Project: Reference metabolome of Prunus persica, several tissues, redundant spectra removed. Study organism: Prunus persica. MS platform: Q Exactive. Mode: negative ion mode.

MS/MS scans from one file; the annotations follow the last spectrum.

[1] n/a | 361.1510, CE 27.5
'155.1080': 10000 C9H15O2- | '199.0979': 5439 C10H15O4- | '137.0973': 1150 C9H13O- | '59.0139': 510 C2H3O2- | '241.1081': 490 C12H17O5-
[2] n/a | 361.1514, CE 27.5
'361.1513': 10000 C16H25O9- (precursor) | '177.0407': 6670 C6H9O6- | '75.0087': 4871 C2H3O3- | '183.1028': 2720 C10H15O3- | '59.0139': 1790 C2H3O2- | '85.0296': 1660 C4H5O2- |
'71.0139': 1500 C3H3O2- | '129.0197': 1379 C5H5O4- | '57.0346': 1270 C3H5O- | '87.0088': 1250 C3H3O3- | '139.1128': 800 C9H15O- | '69.0346': 690 C4H5O- |
'99.0090': 680 C4H3O3- | '89.0246': 480 C3H5O3- | '72.9932': 400 C2HO3- | '101.0245': 330 C4H5O3-
[3] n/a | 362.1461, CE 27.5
'59.0139': 10000 C2H3O2- | '140.0719': 7632 C7H10NO2-
[4] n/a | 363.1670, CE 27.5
'363.1668': 10000 C16H27O9- (precursor) | '185.1184': 8682 C10H17O3- | '177.0406': 6631 C6H9O6- | '75.0087': 4829 C2H3O3- | '59.0139': 1970 C2H3O2- | '85.0295': 1639 C4H5O2- |
'71.0138': 1541 C3H3O2- | '129.0194': 1260 C5H5O4- | '87.0088': 1230 C3H3O3- | '57.0346': 670 C3H5O- | '99.0088': 650 C4H3O3- | '89.0244': 590 C3H5O3- |
'113.0974': 460 C7H13O- | '199.1351': 420 C11H19O3- | '69.0345': 410 C4H5O- | '72.9932': 360 C2HO3-
[5] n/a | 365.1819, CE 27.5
'365.1822': 10000 C16H29O9- (precursor) | '59.0139': 5532 C2H3O2- | '347.1717': 1990 C16H27O8- (loss of H2O) | '71.0138': 1760 C3H3O2- | '101.0244': 1760 C4H5O3- | '85.0295': 1140 C4H5O2- |
'203.1292': 910 | '73.0294': 820 C3H5O2- | '83.0138': 740 C4H3O2- | '185.1183': 590 C10H17O3- | '217.1086': 580 | '305.1613': 510 |
'80.9169': 490 | '113.0245': 480 C5H5O3- | '55.0188': 450 C3H3O- | '171.1030': 360 | '155.1079': 280 | '57.0346': 250 C3H5O- |
'89.0245': 250 C3H5O3- | '157.1235': 240 | '161.0460': 240 C6H9O5-
[6] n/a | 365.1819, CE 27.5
'129.0559': 10000 C6H9O3- | '85.0659': 3369 C5H9O- | '59.0139': 3169 C2H3O2- | '133.0296': 2939 C8H5O2- | '111.0453': 1100 C6H7O2- | '177.0196': 930 C9H5O4- |
'105.0347': 780 C7H5O- | '329.0887': 690 | '89.0244': 650 C3H5O3- | '71.0138': 540 C3H3O2- | '143.0717': 520 C7H11O3-
[7] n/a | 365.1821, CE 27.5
'365.1823': 10000 C16H29O9- (precursor) | '59.0139': 1730 C2H3O2- | '101.0245': 1180 C4H5O3- | '71.0139': 940 C3H3O2- | '203.1291': 750 C10H19O4- | '85.0296': 650 C4H5O2- |
'73.0295': 410 C3H5O2- | '157.1236': 360 C9H17O2- | '113.0246': 320 C5H5O3- | '83.0140': 280 C4H3O2- | '191.0563': 280 C7H11O6- | '55.0189': 240 C3H3O- |
'119.0504': 130 C8H7O- | '87.0088': 110 C3H3O3- | '82.9546': 100 | '89.0245': 100 C3H5O3- | '93.0346': 80 C6H5O- | '347.1704': 80 C16H27O8- (loss of H2O) |
'99.0093': 70 C4H3O3- | '127.1126': 70 C8H15O-
[8] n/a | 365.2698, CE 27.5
'365.2704': 10000 C22H37O4- (precursor) | '279.1972': 2111 C17H27O3- (loss of C5H10O) | '347.2597': 730 C22H35O3- (loss of H2O) | '59.0140': 690 C2H3O2- | '283.2643': 320 C18H35O2- (loss of C4H2O2) | '92.1070': 190 |
'85.0664': 180 C5H9O- | '210.8530': 160 | '209.8187': 140 | '97.0043': 130 | '271.3262': 130 | '52.9938': 100
[9] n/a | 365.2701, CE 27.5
'365.2700': 10000 C22H37O4- (precursor) | '199.1348': 3250 C11H19O3- | '347.2580': 750 | '94.8831': 280 | '59.0139': 270 C2H3O2- | '131.0224': 220 |
'61.9961': 180
[10] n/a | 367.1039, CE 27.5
'134.0375': 10000 C8H6O2-• | '193.0509': 6929 C10H9O4- | '191.0564': 1320 C7H11O6- quinate | '117.0349': 1090 C8H5O- | '59.0139': 960 | '235.1194': 960 |
'71.0139': 720 | '101.0245': 660 | '367.1044': 610 C17H19O9- (precursor) | '149.0610': 600 C9H9O2- | '85.0297': 590 | '119.0503': 470 |
'163.0401': 450 | '173.0457': 420 C7H9O5- | '73.0295': 410
[11] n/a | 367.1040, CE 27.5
'191.0565': 10000 C7H11O6- quinate | '85.0296': 1120 C4H5O2- | '59.0139': 580 C2H3O2- acetate or sugar cross-ring ion | '93.0346': 500 C6H5O-
[12] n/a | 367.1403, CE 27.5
'205.0873': 10000 C12H13O3- | '161.0973': 7402 C11H13O- | '106.0425': 5142 C7H6O-• | '138.0324': 900
[13] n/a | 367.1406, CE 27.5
'148.0532': 10000 C9H8O2-• | '163.0766': 4060 C10H11O2-
[14] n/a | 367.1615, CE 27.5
'367.1617': 10000 C15H27O10- (precursor) | '235.1190': 8789 C10H19O6- | '59.0139': 7749 C2H3O2- | '101.0245': 6260 C4H5O3- | '71.0138': 5688 C3H3O2- | '73.0295': 3450 C3H5O2- |
'85.0296': 3320 C4H5O2- | '113.0246': 2549 C5H5O3- | '161.0457': 1990 C6H9O5- | '119.0504': 1720 | '83.0139': 1610 C4H3O2- | '96.9602': 1550 |
'163.0401': 1470 | '99.0088': 1390 C4H3O3- | '89.0244': 1300 C3H5O3- | '145.0296': 1240 | '55.0188': 1160 C3H3O- | '159.0299': 790 C6H7O5- |
'87.0089': 780 C3H3O3- | '263.0569': 700 | '121.0296': 690 | '57.0347': 630 C3H5O- | '177.0405': 620 | '61.9884': 490 |
'193.0509': 480 | '134.0375': 460
[15] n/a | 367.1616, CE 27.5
'367.1615': 10000 C15H27O10- (precursor) | '235.1189': 9912 C10H19O6- | '101.0245': 8882 C4H5O3- | '59.0139': 6431 C2H3O2- | '71.0139': 5649 C3H3O2- | '85.0297': 4060 C4H5O2- |
'73.0296': 3870 C3H5O2- | '113.0243': 2810 C5H5O3- | '119.0503': 2460 | '161.0458': 2111 C6H9O5- | '163.0406': 1870 | '83.0141': 1801 C4H3O2- |
'99.0088': 1370 C4H3O3- | '89.0247': 1200 C3H5O3- | '55.0191': 1130 C3H3O- | '134.0374': 910 | '193.0507': 460 | '57.0347': 450 C3H5O- |
'95.0138': 450 C5H3O2- | '191.0567': 420 C7H11O6-
[16] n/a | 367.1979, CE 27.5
'59.0139': 10000 C2H3O2- | '307.1771': 7529 C14H27O7- (loss of C2H4O2) | '71.0138': 2561 C3H3O2- | '101.0245': 2480 C4H5O3- | '85.0296': 1410 C4H5O2- | '113.0247': 1270 C5H5O3- |
'61.9882': 1020 | '73.0294': 1020 C3H5O2- | '161.0456': 860 C6H9O5- | '163.0405': 720 | '83.0141': 660 C4H3O2- | '119.0506': 590 |
'191.0564': 480 | '177.0401': 440
[17] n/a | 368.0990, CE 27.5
'107.0504': 10000 C7H7O- | '341.0886': 6460 C15H17O9- (loss of HCN) | '71.0138': 2350 C3H3O2- | '85.0296': 1370 C4H5O2- | '101.0245': 1110 C4H5O3- | '113.0245': 1110 C5H5O3- |
'73.0295': 970 C3H5O2- | '106.0424': 920 | '59.0139': 860 C2H3O2- | '161.0457': 710 C6H9O5- | '135.0452': 470 C8H7O2-
[18] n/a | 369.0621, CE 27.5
'325.0723': 10000 C18H13O6- (loss of CO2) | '265.0509': 8369 C16H9O4- | '266.0586': 2000 C16H10O4-• | '221.0610': 1810 C15H9O2- | '137.0244': 1450 C7H5O3- | '189.0196': 1420 |
'237.0562': 1331 C15H9O3- | '193.0659': 810 C14H9O- | '161.0246': 740 C9H5O3- | '293.0456': 650 C17H9O5- (loss of C2H4O3) | '201.0557': 580 C12H9O3- | '209.0610': 560 C14H9O2- |
'249.0561': 500 C16H9O3- | '111.0089': 440 C5H3O3- | '247.0402': 430 | '197.0608': 400 C13H9O2-
[19] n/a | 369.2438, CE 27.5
'163.1130': 10000 C11H15O- | '369.2441': 6489 C24H33O3- (precursor) | '179.1078': 2240 C11H15O2- | '193.1235': 2130 C12H17O2- | '337.2183': 1510 C23H29O2- (loss of CH4O)
[20] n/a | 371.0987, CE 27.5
'134.0374': 10000 C8H6O2-• | '177.0406': 7852 C6H9O6- | '371.0988': 7148 C16H19O10- (precursor) | '195.0512': 5889 C6H11O7- | '193.0508': 5811 C10H9O4- | '75.0087': 4460 C2H3O3- |
'85.0296': 2350 C4H5O2- | '71.0138': 2330 C3H3O2- | '129.0195': 2330 C5H5O4- | '59.0138': 1840 C2H3O2- | '87.0088': 1700 C3H3O3- | '57.0346': 1350 C3H5O- |
'99.0090': 1010 C4H3O3- | '117.0346': 1000 C8H5O- | '89.0244': 970 C3H5O3- | '149.0606': 820 C9H9O2- | '159.0302': 680 C6H7O5- | '160.0167': 540 |
'175.0397': 520 C10H7O3-

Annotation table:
1 (361.1510): Likely formula C16H26O9 ([M-H]-, ion C16H25O9-).
Ranked candidates for C16H26O9 [M-H]-: 0.07 CC(=CCCC(C)CC(=O)O)C(=O)OC1OC(CO)C(O)C(O)C1O (in silico) | 0.03 CC(CC=CCC(C)C(=O)OC1OC(CO)C(O)C(O)C1O)C(=O)O (in silico) | 0.90 other
2 (361.1514): The ion is C16H25O9-. Estimated probability 1.00.
3 (362.1461): The ion is C15H24NO9-.
4 (363.1670): The ion is C16H27O9-. Estimated probability 0.97.
5 (365.1819): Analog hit: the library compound | CC1=C(COC2OC(CO)C(O)C(O)C2O)C(C(CO)C(=O)O)CC1 | [M-H]- | delta +4.0313 | +H4. Ion C16H29O9-, neutral C16H30O9. Treat the relationship as a lead only.
6 (365.1819): Tentative composition C16H29O9-.
7 (365.1821): Likely formula C16H30O9 ([M-H]-, ion C16H29O9-). Estimated probability 0.93.
8 (365.2698): The ion is C22H37O4-.
9 (365.2701): The ion is C22H37O4-. Estimated probability 1.00.
10 (367.1039): Level 2: 3-O-Feruloylquinic acid | C17H20O9 | [M-H]- | OC(=O)C1(O)CC(O)C(O)C(OC(=O)C=Cc2ccc(O)c(OC)c2)C1
11 (367.1040): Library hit: 3-O-Feruloylquinic acid; C17H20O9; [M-H]-; COc1cc(C=CC(=O)OC2CC(O)(C(=O)O)CC(O)C2O)ccc1O.
12 (367.1403): Likely formula C18H24O8 ([M-H]-, ion C18H23O8-). Estimated probability 0.99.
Ranked candidates for C18H24O8 [M-H]-: 0.12 4-Hydroxy-3-prenylbenzoic acid glucoside, CC(C)=CCc1cc(C(=O)O)ccc1OC1OC(CO)C(O)C(O)C1O | 0.88 other
13 (367.1406): Likely formula C18H24O8 ([M-H]-, ion C18H23O8-). Estimated probability 0.97.
14 (367.1615): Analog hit: a known compound | CCCOC1OC(CO)C(O)C(O)C1OC1OCC(O)C(O)C1O | [M-H]- | delta +14.0157 | +CH2. Formula C15H28O10, [M-H]-. Likely change: one more CH2 (methylated form or homolog). The formula is firmer than the structure.
15 (367.1616): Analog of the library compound (CCCOC1OC(CO)C(O)C(O)C1OC1OCC(O)C(O)C1O); mass difference +14.0157, +CH2. So [M-H]- of C15H28O10. Likely change: one more CH2 (methylated form or homolog). The link is tentative.
16 (367.1979): Level 3: related to the [M+HCOO]- ion of 2-(hydroxymethyl)-6-(3-hydroxy-6-methylheptoxy)oxane-3,4,5-triol, CC(C)CCC(O)CCOC1OC(CO)C(O)C(O)C1O, with +CH2 (+14.0157 Da). Likely C15H30O7, observed as [M+HCOO]-. Reads as one more CH2 (methylated form or homolog). The link is tentative.
17 (368.0990): Likely formula C16H19NO9 ([M-H]-, ion C16H18NO9-).
Ranked candidates for C16H19NO9 [M-H]-: 0.11 N#CC(O)(Cc1ccc(OC2OC(CO)C(O)C(O)C2O)cc1)C(=O)O (in silico) | 0.89 other
18 (369.0621): Likely formula C19H14O8 ([M-H]-, ion C19H13O8-). Estimated probability 0.96.
19 (369.2438): Likely formula C24H34O3 ([M-H]-, ion C24H33O3-). Class: Benzene and substituted derivatives.
20 (371.0987): The ion is C16H19O10-.
